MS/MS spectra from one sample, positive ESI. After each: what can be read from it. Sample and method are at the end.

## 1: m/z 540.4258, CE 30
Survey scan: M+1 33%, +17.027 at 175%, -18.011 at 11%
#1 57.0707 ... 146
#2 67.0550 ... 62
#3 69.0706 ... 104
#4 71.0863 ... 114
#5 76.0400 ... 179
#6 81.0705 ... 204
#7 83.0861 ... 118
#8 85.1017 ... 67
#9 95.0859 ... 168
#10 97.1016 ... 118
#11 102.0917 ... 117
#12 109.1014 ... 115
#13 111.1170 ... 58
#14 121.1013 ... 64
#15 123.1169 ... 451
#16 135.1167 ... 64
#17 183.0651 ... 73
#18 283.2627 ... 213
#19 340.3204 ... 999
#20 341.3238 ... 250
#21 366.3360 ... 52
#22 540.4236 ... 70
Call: Formula only (level 4): ion C31H58NO6+; adduct uncertain. tR 1.9 min.

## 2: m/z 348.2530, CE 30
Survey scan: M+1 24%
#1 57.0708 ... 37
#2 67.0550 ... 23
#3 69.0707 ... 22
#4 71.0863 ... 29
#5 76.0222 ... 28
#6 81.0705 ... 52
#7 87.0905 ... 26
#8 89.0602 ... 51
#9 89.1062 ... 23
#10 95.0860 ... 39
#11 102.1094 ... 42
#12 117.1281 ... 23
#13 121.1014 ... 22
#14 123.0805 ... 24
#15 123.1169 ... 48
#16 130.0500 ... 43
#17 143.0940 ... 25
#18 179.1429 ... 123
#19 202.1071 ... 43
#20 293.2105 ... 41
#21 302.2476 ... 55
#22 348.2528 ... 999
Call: The ion is C21H34NO3+. tR 1.9 min.

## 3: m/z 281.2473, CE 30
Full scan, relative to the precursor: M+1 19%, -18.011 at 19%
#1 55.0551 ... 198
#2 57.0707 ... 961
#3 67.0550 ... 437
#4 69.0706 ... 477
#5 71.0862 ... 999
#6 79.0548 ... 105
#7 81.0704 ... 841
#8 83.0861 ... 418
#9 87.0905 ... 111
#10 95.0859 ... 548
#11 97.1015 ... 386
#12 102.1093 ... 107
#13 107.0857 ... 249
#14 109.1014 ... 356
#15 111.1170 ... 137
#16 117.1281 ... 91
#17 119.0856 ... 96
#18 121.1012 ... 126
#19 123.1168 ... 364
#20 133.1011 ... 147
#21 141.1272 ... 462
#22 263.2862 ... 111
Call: The ion is C18H33O2+. Class: Fatty Acyls. tR 1.9 min.

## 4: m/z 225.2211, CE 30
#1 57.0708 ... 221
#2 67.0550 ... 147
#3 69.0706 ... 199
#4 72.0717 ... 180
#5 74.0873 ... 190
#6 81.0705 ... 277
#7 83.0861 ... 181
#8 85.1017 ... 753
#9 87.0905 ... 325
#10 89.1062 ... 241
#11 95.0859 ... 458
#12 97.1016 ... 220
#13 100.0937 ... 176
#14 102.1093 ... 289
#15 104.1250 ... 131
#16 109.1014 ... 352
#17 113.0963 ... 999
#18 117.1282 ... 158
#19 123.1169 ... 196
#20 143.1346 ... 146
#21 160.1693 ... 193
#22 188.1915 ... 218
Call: The ion is C15H29O+. tR 2.0 min.
Candidates for C15H28O [M+H]+, with the chance of each: Pentadec-8-en-2-one, CCCCCCC=CCCCCCC(C)=O 10%; pentadec-6-en-2-one, CCCCCCCCC=CCCCC(C)=O 8%; Cyclopentadecanone, O=C1CCCCCCCCCCCCCC1 4%; pentadec-10-en-2-one, CCCCC=CCCCCCCCC(C)=O 4%; none of these 74%

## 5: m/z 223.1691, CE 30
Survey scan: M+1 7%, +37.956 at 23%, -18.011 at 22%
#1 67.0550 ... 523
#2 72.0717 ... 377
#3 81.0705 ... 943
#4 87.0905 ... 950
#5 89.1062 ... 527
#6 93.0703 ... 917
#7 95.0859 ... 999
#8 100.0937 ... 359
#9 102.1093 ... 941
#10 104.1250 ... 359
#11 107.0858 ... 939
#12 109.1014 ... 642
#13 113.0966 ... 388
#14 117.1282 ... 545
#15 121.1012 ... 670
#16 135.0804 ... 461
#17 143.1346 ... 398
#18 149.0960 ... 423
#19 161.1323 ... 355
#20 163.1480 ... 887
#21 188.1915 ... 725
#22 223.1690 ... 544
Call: The ion is C14H23O2+. tR 1.9 min.

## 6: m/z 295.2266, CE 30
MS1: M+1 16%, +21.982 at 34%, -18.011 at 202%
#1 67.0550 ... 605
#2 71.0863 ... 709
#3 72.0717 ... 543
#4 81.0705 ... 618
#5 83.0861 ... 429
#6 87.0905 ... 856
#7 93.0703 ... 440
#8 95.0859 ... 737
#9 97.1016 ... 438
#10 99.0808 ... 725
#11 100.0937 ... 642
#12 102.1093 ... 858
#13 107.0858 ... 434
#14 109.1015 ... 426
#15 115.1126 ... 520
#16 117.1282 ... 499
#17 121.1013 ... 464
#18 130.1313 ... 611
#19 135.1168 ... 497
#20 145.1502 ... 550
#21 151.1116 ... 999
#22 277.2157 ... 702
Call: The ion is C18H31O3+. tR 1.9 min.

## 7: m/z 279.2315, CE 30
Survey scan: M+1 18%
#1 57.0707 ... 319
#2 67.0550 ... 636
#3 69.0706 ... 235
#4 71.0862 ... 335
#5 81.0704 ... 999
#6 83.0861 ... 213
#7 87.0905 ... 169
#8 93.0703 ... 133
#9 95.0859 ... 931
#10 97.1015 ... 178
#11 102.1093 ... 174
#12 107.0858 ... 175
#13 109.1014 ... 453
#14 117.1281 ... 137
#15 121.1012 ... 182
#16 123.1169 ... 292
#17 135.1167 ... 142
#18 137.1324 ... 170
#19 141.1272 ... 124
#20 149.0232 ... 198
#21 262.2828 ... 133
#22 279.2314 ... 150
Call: The ion is C18H31O2+. tR 2.1 min.

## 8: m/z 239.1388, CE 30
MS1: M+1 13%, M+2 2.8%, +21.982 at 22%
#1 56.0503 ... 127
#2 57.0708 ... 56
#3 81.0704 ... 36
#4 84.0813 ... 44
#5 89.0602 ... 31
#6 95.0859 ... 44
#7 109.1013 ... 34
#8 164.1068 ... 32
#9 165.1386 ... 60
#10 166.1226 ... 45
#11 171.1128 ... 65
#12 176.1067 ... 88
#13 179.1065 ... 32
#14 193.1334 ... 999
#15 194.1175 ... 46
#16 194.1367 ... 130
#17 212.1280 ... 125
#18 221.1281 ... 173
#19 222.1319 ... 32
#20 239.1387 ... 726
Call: The ion is C12H19N2O3+. tR 1.8 min.

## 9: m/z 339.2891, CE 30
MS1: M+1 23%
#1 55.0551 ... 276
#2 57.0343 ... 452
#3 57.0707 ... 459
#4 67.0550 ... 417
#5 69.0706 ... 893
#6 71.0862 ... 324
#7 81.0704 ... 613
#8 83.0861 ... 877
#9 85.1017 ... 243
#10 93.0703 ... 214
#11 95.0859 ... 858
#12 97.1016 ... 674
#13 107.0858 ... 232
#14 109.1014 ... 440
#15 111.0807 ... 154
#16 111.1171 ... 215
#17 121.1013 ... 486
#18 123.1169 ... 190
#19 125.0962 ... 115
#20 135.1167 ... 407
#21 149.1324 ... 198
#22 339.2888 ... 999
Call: C21H39O3+; most likely C21H40O4 as [M+H-H2O]+. No structure assigned. tR 1.9 min.

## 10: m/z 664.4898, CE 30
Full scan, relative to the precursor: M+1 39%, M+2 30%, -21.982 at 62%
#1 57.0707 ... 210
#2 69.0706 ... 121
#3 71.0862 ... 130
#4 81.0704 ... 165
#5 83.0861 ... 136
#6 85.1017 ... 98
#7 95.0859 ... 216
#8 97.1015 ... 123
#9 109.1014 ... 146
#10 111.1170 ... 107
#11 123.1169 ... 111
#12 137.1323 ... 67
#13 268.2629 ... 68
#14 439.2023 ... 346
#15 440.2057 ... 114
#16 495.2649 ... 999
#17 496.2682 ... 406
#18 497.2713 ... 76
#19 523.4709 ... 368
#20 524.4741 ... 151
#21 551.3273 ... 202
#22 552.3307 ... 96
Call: Level 3: PE 30:0 | C35H70NO8P | [M+H]+. tR 2.0 min.

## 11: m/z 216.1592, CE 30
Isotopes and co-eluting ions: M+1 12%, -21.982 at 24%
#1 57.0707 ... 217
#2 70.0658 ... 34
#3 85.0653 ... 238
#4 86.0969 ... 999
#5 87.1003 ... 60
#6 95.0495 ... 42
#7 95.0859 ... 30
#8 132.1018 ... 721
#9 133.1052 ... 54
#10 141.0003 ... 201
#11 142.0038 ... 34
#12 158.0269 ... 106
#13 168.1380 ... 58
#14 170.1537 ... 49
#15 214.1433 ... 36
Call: C11H22NO3+; most likely C11H21NO3 as [M+H]+. No structure assigned. Class: Carboxylic acids and derivatives. tR 2.1 min.

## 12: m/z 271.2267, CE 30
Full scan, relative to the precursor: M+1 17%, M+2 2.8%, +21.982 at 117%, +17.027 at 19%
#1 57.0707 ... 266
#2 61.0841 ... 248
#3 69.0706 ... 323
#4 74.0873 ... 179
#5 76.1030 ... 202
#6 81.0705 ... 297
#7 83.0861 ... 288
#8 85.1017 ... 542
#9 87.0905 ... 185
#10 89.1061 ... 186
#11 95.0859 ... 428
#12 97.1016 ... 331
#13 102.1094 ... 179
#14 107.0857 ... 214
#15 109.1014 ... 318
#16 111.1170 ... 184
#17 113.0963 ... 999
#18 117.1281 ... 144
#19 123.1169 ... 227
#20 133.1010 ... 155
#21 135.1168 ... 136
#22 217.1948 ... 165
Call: The ion is C16H31O3+. tR 1.9 min.

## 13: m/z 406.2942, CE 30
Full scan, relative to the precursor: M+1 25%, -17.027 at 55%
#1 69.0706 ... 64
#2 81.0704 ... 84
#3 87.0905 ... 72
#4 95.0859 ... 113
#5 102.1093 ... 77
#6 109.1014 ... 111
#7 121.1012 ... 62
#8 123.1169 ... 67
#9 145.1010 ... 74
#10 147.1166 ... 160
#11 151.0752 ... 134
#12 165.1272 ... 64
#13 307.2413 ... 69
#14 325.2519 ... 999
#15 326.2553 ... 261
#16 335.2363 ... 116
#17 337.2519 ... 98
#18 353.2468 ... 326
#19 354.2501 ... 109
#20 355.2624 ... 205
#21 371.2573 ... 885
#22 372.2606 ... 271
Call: C24H40NO4+; most likely C24H36O4 as [M+NH4]+. No structure assigned. tR 2.0 min.
Candidates for C24H36O4 [M+NH4]+, with the chance of each: 3,12-Diketocholanic acid, CC(CCC(=O)O)C1CCC2C3CCC4CC(=O)CCC4(C)C3CC(=O)C12C 45%; 3,7-Diketocholanic acid, CC(CCC(=O)O)C1CCC2C3C(=O)CC4CC(=O)CCC4(C)C3CCC12C 7%; none of these 48%

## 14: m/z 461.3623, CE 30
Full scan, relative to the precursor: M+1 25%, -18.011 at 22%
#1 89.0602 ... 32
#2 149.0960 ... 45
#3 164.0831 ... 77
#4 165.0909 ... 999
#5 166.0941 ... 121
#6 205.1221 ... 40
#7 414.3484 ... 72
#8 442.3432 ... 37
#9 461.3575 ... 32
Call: Ion formula probably C29H49O4+. tR 1.9 min.

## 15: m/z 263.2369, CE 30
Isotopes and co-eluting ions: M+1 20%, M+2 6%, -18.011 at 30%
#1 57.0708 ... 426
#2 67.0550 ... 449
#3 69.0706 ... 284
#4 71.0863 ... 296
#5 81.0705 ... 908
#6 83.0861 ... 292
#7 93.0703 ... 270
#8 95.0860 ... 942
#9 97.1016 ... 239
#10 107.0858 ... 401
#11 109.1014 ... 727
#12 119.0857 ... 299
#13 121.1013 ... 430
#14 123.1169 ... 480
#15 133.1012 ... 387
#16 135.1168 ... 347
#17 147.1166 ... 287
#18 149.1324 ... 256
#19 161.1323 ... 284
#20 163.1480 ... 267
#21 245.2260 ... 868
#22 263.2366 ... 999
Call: The ion is C18H31O+. Class: Fatty Acyls. tR 1.9 min.

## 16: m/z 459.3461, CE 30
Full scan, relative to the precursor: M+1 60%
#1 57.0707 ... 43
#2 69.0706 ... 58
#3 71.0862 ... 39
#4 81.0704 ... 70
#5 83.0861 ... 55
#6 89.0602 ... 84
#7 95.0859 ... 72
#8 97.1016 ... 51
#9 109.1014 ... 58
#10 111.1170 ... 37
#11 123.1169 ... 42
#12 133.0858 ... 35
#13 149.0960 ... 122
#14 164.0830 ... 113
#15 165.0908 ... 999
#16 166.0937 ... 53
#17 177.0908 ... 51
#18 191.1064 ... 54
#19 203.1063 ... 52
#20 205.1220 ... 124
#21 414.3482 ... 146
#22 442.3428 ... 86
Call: The ion is C29H47O4+. tR 2.0 min.

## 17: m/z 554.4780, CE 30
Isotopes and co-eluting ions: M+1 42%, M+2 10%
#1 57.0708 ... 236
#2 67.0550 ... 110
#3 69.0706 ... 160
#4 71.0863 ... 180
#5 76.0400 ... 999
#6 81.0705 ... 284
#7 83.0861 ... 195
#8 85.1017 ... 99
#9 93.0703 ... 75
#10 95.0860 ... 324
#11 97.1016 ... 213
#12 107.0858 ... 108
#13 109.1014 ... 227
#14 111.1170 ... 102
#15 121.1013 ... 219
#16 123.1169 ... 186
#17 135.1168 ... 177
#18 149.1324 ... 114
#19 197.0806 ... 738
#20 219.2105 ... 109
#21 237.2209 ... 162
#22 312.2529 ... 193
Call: The ion is C33H64NO5+. tR 1.9 min.

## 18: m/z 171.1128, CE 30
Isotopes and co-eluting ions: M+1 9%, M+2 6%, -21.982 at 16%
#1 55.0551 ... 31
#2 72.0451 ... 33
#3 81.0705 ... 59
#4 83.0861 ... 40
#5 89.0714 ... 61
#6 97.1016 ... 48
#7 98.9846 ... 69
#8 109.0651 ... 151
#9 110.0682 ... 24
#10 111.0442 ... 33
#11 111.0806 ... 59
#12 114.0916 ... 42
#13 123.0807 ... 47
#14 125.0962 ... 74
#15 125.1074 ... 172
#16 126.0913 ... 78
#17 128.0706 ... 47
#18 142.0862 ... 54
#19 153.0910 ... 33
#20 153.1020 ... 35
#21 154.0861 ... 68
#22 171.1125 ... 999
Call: The ion is C8H15N2O2+. tR 1.9 min.

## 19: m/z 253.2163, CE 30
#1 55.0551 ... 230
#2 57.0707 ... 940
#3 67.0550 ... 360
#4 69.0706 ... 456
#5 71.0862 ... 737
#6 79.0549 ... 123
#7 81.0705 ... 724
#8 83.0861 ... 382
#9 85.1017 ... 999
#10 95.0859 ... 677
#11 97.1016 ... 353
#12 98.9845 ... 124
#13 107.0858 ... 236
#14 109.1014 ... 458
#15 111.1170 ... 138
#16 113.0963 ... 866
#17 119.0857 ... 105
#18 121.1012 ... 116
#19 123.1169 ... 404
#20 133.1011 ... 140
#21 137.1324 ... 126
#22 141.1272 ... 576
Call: The ion is C16H29O2+. tR 1.9 min.

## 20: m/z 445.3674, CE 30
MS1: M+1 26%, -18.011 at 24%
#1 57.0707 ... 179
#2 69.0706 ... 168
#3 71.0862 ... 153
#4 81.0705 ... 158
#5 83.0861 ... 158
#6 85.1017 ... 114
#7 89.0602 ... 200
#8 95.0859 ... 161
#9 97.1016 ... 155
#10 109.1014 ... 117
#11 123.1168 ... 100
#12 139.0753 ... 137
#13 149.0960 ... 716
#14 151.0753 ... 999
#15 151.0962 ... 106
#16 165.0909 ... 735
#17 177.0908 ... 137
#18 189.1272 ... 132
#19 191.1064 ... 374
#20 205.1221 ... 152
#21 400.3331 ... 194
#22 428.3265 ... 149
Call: Ion formula probably C29H49O3+. tR 1.9 min.

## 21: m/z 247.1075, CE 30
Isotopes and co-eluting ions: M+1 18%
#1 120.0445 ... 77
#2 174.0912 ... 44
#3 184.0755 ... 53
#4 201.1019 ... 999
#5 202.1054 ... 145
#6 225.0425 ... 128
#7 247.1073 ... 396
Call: C13H15N2O3+; most likely C13H14N2O3 as [M+H]+. No structure assigned. tR 2.1 min.

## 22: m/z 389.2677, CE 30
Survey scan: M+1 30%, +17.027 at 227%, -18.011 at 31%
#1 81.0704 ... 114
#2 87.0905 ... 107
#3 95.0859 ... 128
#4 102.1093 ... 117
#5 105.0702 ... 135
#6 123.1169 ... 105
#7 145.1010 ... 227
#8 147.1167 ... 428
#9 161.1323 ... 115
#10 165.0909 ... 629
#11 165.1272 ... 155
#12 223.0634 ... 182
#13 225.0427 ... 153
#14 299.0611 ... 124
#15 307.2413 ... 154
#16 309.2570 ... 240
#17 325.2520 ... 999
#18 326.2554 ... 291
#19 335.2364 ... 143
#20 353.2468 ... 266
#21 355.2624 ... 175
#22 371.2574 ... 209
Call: The ion is C24H37O4+. tR 2.0 min.

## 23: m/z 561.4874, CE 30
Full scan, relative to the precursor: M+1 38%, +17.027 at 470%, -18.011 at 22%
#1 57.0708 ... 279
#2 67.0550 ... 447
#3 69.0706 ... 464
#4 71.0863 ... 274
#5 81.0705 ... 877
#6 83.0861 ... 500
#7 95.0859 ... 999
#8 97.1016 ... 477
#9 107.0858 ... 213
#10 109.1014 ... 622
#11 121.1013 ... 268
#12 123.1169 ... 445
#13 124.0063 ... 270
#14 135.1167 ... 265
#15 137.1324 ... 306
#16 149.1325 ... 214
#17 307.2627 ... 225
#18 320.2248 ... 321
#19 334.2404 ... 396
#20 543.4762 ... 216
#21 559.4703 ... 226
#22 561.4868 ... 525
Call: The ion is C36H65O4+. tR 1.8 min.

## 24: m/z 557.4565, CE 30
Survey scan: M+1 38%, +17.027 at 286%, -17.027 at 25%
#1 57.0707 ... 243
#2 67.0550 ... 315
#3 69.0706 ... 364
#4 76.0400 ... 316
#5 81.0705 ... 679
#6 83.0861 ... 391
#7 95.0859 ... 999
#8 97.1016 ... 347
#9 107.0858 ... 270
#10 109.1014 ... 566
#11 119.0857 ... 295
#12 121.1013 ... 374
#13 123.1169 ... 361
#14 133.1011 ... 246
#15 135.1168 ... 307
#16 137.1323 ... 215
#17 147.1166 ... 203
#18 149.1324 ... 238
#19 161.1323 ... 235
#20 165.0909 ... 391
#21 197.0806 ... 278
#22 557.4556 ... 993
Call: The ion is C36H61O4+. Class: Fatty Acyls. tR 1.8 min.

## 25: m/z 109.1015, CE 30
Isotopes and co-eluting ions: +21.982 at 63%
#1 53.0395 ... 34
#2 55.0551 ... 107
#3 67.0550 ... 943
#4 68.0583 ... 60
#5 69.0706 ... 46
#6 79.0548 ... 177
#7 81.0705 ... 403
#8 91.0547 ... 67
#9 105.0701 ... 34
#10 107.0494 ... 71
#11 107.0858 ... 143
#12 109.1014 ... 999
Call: The ion is C8H13+. tR 2.1 min.

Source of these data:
Organism: Mus musculus gut microbiota
Instrument: Thermo Q Exactive Orbitrap
Study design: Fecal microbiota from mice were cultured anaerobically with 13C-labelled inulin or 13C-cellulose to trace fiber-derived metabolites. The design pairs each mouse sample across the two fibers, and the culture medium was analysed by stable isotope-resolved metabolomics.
Run details: material: culture medium of fecal microbiota; dose: 4 g/L; time: 24 h; treatment: 13C-cellulose; method: HILIC positive mode
Project: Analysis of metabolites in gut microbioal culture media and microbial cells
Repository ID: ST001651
